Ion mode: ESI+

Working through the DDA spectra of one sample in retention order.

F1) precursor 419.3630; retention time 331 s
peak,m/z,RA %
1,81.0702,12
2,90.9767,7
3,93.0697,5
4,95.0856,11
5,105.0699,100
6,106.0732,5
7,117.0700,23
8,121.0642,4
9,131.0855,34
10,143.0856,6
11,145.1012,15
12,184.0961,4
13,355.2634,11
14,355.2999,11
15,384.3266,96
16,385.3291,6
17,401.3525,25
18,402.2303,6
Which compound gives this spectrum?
Ion C26H47N2O2+, likely [M+H]+ of C26H46N2O2; structure open.

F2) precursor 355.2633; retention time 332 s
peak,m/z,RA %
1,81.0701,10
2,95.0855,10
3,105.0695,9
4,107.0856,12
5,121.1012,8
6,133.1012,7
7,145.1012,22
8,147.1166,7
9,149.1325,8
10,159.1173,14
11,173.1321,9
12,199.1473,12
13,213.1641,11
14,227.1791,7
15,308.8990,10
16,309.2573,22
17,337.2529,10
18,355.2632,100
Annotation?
Ion formula C24H35O2+; adduct and structure open. Class: Steroids and steroid derivatives.

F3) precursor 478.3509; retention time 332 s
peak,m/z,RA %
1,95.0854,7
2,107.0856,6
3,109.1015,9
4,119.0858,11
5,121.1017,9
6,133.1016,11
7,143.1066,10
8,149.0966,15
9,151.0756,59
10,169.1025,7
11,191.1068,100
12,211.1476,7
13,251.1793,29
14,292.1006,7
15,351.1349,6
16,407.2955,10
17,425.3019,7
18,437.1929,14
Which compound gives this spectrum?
Ion C28H48NO5+, likely [M+NH4]+ of C28H44O5; structure open.

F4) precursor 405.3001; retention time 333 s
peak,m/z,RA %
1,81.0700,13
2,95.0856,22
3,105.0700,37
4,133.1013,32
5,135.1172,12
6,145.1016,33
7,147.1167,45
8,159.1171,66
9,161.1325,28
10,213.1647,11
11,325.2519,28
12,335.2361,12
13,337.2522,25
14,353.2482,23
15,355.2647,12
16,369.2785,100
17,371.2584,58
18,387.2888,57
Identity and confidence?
Level 3: C25H40O4 | [M+H]+ | COC(=O)CCC(C)C1CCC2C3CC(=O)C4CC(O)CCC4(C)C3CCC12C or isomer

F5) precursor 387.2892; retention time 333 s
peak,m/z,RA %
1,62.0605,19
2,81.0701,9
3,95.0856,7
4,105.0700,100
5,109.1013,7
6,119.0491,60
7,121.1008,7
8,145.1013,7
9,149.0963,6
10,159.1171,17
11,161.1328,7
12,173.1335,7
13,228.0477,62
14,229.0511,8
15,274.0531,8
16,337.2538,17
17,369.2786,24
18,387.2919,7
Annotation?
Ion formula C25H39O3+; adduct and structure open.
Chance of each structure: 23% COC(=O)CCC(C)C1CCC2C3=CCC4CC(=O)CCC4(C)C3CCC21C as [M+H]+; 20% COC(=O)CCC(C)C1CCC2C3CC(=O)C4CC=CCC4(C)C3CCC12C as [M+H]+; 4% COC(=O)CCC(C)C1CCC2C3CC(=O)C4CC(O)CCC4(C)C3CCC12C as [M+H-H2O]+; 3% COC(=O)CCC(C)C1CCC2C3C(=O)CC4CC=CCC4(C)C3CCC12C as [M+H]+; 50% something else
